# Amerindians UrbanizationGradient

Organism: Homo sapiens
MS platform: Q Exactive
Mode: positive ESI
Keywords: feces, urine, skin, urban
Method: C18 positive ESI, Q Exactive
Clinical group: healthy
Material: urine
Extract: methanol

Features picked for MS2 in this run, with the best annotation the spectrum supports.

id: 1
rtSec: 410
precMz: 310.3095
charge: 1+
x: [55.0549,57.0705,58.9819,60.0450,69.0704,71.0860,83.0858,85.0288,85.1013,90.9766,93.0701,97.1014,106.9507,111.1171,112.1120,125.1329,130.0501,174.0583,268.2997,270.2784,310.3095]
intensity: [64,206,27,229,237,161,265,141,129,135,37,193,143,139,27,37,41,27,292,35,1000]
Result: The ion is C20H40NO+. Confidence 1.00.
Ranked candidates for C20H39NO [M+H]+: N-[(Z)-octadec-9-enyl]acetamide, CCCCCCCCC=CCCCCCCCCNC(C)=O 30% | not listed 70%
Peak formulas, by exact mass: 55.0549 = C4H7+ | 57.0705 = C4H9+ | 60.0450 = C2H6NO+ | 69.0704 = C5H9+ | 71.0860 = C5H11+ | 83.0858 = C6H11+ | 85.1013 = C6H13+ | 93.0701 = C7H9+ | 97.1014 = C7H13+ | 111.1171 = C8H15+ | 112.1120 = C7H14N+ | 125.1329 = C9H17+ | 268.2997 = C18H38N+ (loss of C2H2O) | 270.2784 = C17H36NO+ (loss of C3H4) | 310.3095 = C20H40NO+ (precursor)

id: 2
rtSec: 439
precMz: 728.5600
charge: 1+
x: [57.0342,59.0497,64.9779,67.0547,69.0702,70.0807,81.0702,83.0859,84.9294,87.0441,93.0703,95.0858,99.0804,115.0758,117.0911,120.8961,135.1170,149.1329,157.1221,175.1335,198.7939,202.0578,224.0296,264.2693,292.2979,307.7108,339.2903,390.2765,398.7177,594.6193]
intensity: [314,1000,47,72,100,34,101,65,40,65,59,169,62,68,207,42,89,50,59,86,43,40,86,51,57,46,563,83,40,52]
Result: The ion is C41H79NO7P+. Class: Glycerophospholipids. Confidence 0.92.
Peak formulas, by exact mass: 57.0342 = C3H5O+ | 59.0497 = C3H7O+ | 67.0547 = C5H7+ | 69.0702 = C5H9+ | 81.0702 = C6H9+ | 83.0859 = C6H11+ | 87.0441 = C4H7O2+ | 93.0703 = C7H9+ | 95.0858 = C7H11+ | 99.0804 = C6H11O+ | 115.0758 = C6H11O2+ | 117.0911 = C6H13O2+ | 135.1170 = C10H15+ | 149.1329 = C11H17+ | 157.1221 = C9H17O2+ | 175.1335 = C9H19O3+ | 264.2693 = C18H34N+ | 339.2903 = C21H39O3+ | 390.2765 = C20H41NO4P+

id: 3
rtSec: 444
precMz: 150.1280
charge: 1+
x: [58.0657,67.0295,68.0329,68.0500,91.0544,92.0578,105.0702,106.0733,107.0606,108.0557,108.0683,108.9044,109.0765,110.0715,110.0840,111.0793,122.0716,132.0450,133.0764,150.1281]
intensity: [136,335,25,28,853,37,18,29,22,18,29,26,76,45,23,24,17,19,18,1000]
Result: The ion is C10H16N+. Class: Benzene and substituted derivatives. Confidence 1.00.
Peak formulas, by exact mass: 58.0657 = C3H8N+ (loss of C7H8) | 91.0544 = C7H7+ (loss of C3H9N) | 150.1281 = C10H16N+ (precursor)

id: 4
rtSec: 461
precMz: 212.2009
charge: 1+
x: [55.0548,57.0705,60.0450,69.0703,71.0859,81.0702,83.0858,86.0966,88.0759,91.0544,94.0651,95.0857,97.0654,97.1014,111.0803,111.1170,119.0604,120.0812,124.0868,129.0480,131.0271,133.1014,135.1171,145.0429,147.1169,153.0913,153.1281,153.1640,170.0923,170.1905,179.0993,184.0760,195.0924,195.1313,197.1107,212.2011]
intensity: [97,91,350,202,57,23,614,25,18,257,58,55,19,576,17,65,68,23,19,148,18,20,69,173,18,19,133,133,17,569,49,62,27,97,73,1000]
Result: The ion is C13H26NO+. Confidence 1.00.
Peak formulas, by exact mass: 55.0548 = C4H7+ | 57.0705 = C4H9+ | 60.0450 = C2H6NO+ | 69.0703 = C5H9+ | 71.0859 = C5H11+ | 83.0858 = C6H11+ | 86.0966 = C5H12N+ | 91.0544 = C7H7+ | 94.0651 = C6H8N+ | 95.0857 = C7H11+ | 97.1014 = C7H13+ | 111.1170 = C8H15+ | 135.1171 = C10H15+ (loss of C3H11NO) | 153.1281 = C10H17O+ (loss of C3H9N) | 153.1640 = C11H21+ (loss of C2H5NO) | 170.1905 = C11H24N+ (loss of C2H2O) | 212.2011 = C13H26NO+ (precursor)

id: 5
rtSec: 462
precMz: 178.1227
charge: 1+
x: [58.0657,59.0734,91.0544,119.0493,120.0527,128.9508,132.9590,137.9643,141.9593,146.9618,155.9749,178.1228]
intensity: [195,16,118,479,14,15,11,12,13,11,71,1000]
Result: The ion is C11H16NO+. Confidence 1.00.
Ranked candidates for C11H16NO [M]+: (3-formylphenyl)methyl-trimethylazanium, C[N+](C)(C)Cc1cccc(C=O)c1 18% | (2-formylphenyl)methyl-trimethylazanium, C[N+](C)(C)Cc1ccccc1C=O 18% | trimethyl(phenacyl)azanium, C[N+](C)(C)CC(=O)c1ccccc1 16% | (4-formylphenyl)methyl-trimethylazanium, C[N+](C)(C)Cc1ccc(C=O)cc1 4% | not listed 44%
Peak formulas, by exact mass: 58.0657 = C3H8N+ | 91.0544 = C7H7+ (loss of C4H9NO) | 119.0493 = C8H7O+ (loss of C3H9N) | 178.1228 = C11H16NO+ (precursor)

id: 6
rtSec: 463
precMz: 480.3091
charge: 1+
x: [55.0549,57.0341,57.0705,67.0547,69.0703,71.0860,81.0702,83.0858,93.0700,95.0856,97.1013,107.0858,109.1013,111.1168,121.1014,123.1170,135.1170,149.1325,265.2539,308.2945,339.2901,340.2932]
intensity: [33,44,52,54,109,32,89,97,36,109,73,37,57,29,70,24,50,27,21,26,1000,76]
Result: lysophosphatidylethanolamine; LPE 18:1; C23H46NO7P; [M+H]+.
Peak formulas, by exact mass: 57.0341 = C3H5O+ | 57.0705 = C4H9+ | 67.0547 = C5H7+ | 69.0703 = C5H9+ | 81.0702 = C6H9+ | 83.0858 = C6H11+ | 95.0856 = C7H11+ | 97.1013 = C7H13+ | 109.1013 = C8H13+ | 121.1014 = C9H13+ | 135.1170 = C10H15+ | 339.2901 = C21H39O3+

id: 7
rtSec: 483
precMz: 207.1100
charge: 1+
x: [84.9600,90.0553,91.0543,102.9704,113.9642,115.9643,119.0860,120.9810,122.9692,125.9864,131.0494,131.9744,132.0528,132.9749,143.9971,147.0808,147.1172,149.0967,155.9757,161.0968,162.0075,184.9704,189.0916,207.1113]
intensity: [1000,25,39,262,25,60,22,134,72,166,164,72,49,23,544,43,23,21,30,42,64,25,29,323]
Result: Not annotated.

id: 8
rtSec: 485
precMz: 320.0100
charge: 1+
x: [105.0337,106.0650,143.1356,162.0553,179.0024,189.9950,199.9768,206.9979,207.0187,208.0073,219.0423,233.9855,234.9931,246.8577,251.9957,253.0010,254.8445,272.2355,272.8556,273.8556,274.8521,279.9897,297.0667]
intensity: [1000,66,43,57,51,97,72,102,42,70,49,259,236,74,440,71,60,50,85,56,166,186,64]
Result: No annotation.

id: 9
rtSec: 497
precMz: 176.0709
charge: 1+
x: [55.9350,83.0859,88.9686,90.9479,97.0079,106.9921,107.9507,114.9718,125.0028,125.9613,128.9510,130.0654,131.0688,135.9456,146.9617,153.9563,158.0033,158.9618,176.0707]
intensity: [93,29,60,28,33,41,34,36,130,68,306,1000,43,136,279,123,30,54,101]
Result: C10H9NO2, seen as [M+H]+; assigned to Indole-3-acetic acid, O=C(O)Cc1c[nH]c2ccccc12. Confidence 0.90.
Ranked candidates for C10H9NO2 [M+H]+: Indole-3-acetic acid, O=C(O)Cc1c[nH]c2ccccc12 90% | not listed 10%
Peak formulas, by exact mass: 130.0654 = C9H8N+ indolylmethyl (quinolinium) | 176.0707 = C10H10NO2+ (precursor)

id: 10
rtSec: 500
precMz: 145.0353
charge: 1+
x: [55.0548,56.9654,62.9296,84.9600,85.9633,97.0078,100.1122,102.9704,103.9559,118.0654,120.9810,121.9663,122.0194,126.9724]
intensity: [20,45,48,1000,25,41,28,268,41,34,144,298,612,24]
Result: Unassigned.

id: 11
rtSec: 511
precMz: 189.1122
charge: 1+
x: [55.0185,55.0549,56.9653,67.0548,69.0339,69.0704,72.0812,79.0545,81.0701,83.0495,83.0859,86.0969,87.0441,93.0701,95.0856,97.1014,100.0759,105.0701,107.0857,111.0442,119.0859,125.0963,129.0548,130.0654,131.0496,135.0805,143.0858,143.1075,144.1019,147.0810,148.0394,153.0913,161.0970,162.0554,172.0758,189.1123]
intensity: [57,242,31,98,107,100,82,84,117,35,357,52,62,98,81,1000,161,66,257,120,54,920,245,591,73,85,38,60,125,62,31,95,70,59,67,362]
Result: C9H17O4+; most likely C9H16O4 as [M+H]+. No structure assigned. Confidence 0.97.
Ranked candidates for C9H16O4 [M+H]+: Azelaic acid, O=C(O)CCCCCCCC(=O)O 30% | not listed 70%
Peak formulas, by exact mass: 55.0185 = C3H3O+ | 55.0549 = C4H7+ | 67.0548 = C5H7+ | 69.0339 = C4H5O+ | 69.0704 = C5H9+ | 79.0545 = C6H7+ | 81.0701 = C6H9+ | 83.0859 = C6H11+ | 87.0441 = C4H7O2+ | 93.0701 = C7H9+ (loss of C2H8O4) | 95.0856 = C7H11+ (loss of C2H6O4) | 97.1014 = C7H13+ (loss of C2H4O4) | 105.0701 = C8H9+ (loss of CH8O4) | 107.0857 = C8H11+ (loss of CH6O4) | 111.0442 = C6H7O2+ (loss of C3H10O2) | 125.0963 = C8H13O+ (loss of CH2O2 + H2O) | 129.0548 = C6H9O3+ (loss of C3H8O) | 135.0805 = C9H11O+ (loss of 3 H2O) | 143.1075 = C8H15O2+ (loss of CH2O2) | 153.0913 = C9H13O2+ (loss of 2 H2O) | 189.1123 = C9H17O4+ (precursor)

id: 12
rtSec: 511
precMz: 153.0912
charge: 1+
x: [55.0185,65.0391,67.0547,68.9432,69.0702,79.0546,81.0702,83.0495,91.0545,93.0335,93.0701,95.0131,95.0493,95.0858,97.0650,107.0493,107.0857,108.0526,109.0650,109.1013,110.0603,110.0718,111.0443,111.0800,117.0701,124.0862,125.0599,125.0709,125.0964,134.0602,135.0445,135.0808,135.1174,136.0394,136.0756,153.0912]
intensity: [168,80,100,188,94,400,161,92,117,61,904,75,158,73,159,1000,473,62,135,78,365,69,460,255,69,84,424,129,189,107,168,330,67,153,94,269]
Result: The ion is C9H13O2+. Confidence 1.00.
Peak formulas, by exact mass: 55.0185 = C3H3O+ (loss of C6H10O) | 65.0391 = C5H5+ (loss of C4H8O2) | 67.0547 = C5H7+ (loss of C4H6O2) | 69.0702 = C5H9+ (loss of C4H4O2) | 79.0546 = C6H7+ (loss of C3H6O2) | 81.0702 = C6H9+ (loss of C3H4O2) | 83.0495 = C5H7O+ (loss of C4H6O) | 91.0545 = C7H7+ (loss of C2H6O2) | 93.0335 = C6H5O+ (loss of C3H8O) | 93.0701 = C7H9+ (loss of C2H4O2) | 95.0131 = C5H3O2+ (loss of C4H10) | 95.0493 = C6H7O+ (loss of C3H6O) | 95.0858 = C7H11+ (loss of C2H2O2) | 97.0650 = C6H9O+ (loss of C3H4O) | 107.0493 = C7H7O+ (loss of C2H6O) | 107.0857 = C8H11+ (loss of CH2O2) | 109.0650 = C7H9O+ (loss of C2H4O) | 109.1013 = C8H13+ (loss of CO2) | 111.0443 = C6H7O2+ (loss of C3H6) | 111.0800 = C7H11O+ (loss of C2H2O) | 117.0701 = C9H9+ (loss of 2 H2O) | 125.0599 = C7H9O2+ (loss of C2H4) | 125.0964 = C8H13O+ (loss of CO) | 135.0808 = C9H11O+ (loss of H2O) | 153.0912 = C9H13O2+ (precursor)

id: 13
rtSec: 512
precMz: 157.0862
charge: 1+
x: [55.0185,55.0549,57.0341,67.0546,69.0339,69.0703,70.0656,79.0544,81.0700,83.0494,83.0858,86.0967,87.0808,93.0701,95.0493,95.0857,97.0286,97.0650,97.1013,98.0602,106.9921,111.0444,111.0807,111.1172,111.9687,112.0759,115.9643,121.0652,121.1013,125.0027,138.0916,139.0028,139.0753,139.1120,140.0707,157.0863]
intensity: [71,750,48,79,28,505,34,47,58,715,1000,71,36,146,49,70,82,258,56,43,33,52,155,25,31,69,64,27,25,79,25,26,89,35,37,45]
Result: The ion is C8H13O3+. Confidence 1.00.
Peak formulas, by exact mass: 55.0185 = C3H3O+ | 55.0549 = C4H7+ | 57.0341 = C3H5O+ | 67.0546 = C5H7+ (loss of C3H6O3) | 69.0703 = C5H9+ (loss of C3H4O3) | 79.0544 = C6H7+ (loss of C2H6O3) | 81.0700 = C6H9+ (loss of C2H4O3) | 83.0494 = C5H7O+ (loss of C3H6O2) | 83.0858 = C6H11+ (loss of C2H2O3) | 93.0701 = C7H9+ (loss of CH2O2 + H2O) | 95.0493 = C6H7O+ (loss of C2H6O2) | 95.0857 = C7H11+ (loss of CH2O3) | 97.0286 = C5H5O2+ (loss of C3H8O) | 97.0650 = C6H9O+ (loss of C2H4O2) | 111.0444 = C6H7O2+ (loss of C2H6O) | 111.0807 = C7H11O+ (loss of CH2O2) | 139.0753 = C8H11O2+ (loss of H2O) | 157.0863 = C8H13O3+ (precursor)

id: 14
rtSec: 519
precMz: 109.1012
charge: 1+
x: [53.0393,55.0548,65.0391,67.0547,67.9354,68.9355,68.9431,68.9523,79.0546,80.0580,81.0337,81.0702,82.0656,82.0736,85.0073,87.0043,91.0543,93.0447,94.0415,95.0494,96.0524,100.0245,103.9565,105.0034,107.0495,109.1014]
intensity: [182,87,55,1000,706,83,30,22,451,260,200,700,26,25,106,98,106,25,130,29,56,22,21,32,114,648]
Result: The ion is C8H13+. Confidence 0.98.
Ranked candidates for C8H12 [M+H]+: 4-Vinylcyclohexene, C=CC1CC=CCC1 6% | 1,3-Octadiene, C1=CCCCCC=C1 4% | not listed 90%
Peak formulas, by exact mass: 53.0393 = C4H5+ (loss of C4H8) | 55.0548 = C4H7+ (loss of C4H6) | 65.0391 = C5H5+ (loss of C3H8) | 67.0547 = C5H7+ (loss of C3H6) | 79.0546 = C6H7+ (loss of C2H6) | 81.0702 = C6H9+ (loss of C2H4) | 109.1014 = C8H13+ (precursor)

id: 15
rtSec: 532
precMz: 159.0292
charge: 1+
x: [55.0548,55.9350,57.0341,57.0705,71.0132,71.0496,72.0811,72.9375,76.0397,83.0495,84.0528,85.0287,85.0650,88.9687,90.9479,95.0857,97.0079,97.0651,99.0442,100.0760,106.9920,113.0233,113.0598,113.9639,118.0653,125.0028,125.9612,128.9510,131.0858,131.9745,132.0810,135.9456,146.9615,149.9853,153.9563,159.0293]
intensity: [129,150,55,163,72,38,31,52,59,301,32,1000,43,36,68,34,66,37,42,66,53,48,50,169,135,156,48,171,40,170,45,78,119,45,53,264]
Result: The ion is C6H7O5+. May be an in-source fragment. Confidence 0.90.
Peak formulas, by exact mass: 57.0341 = C3H5O+ | 71.0132 = C3H3O2+ (loss of C3H4O3) | 85.0287 = C4H5O2+ (loss of C2H2O3) | 113.0233 = C5H5O3+ (loss of CH2O2) | 159.0293 = C6H7O5+ (precursor)

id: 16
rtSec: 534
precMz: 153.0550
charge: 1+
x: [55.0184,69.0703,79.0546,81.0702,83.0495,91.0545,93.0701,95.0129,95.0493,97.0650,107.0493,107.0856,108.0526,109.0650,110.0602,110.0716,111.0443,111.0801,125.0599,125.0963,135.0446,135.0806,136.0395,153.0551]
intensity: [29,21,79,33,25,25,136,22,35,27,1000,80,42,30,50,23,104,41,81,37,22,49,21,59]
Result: The ion is C8H9O3+. Confidence 1.00.
Peak formulas, by exact mass: 79.0546 = C6H7+ (loss of C2H2O3) | 107.0493 = C7H7O+ (loss of CH2O2) | 111.0443 = C6H7O2+ (loss of C2H2O) | 125.0599 = C7H9O2+ (loss of CO) | 153.0551 = C8H9O3+ (precursor)

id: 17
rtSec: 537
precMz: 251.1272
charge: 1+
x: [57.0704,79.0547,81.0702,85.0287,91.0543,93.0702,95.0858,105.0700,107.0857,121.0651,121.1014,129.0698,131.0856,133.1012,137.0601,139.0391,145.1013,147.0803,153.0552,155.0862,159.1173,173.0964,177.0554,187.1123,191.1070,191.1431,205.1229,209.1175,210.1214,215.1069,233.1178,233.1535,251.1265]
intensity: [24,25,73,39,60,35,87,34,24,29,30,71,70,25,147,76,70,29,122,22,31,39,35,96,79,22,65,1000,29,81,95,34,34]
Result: Best ion formula, uncertain: C14H19O4+. Confidence 0.86.
Peak formulas, by exact mass: 81.0702 = C6H9+ | 91.0543 = C7H7+ | 95.0858 = C7H11+ | 129.0698 = C10H9+ | 131.0856 = C10H11+ | 137.0601 = C8H9O2+ | 139.0391 = C7H7O3+ | 145.1013 = C11H13+ | 153.0552 = C8H9O3+ (loss of C6H10O) | 187.1123 = C13H15O+ (loss of CH2O2 + H2O) | 191.1070 = C12H15O2+ (loss of C2H4O2) | 205.1229 = C13H17O2+ (loss of CH2O2) | 209.1175 = C12H17O3+ (loss of C2H2O) | 215.1069 = C14H15O2+ (loss of 2 H2O) | 233.1178 = C14H17O3+ (loss of H2O) | 251.1265 = C14H19O4+ (precursor)
